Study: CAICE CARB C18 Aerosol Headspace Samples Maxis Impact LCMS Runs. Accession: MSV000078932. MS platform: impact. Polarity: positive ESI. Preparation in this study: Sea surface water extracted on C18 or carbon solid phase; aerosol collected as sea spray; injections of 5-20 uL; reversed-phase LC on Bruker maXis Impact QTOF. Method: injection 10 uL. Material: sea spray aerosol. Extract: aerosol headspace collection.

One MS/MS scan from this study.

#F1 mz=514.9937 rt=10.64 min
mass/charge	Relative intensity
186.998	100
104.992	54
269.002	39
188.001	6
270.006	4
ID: Formula only (level 4): C12H17BrF2N2O13, [M+H]+.
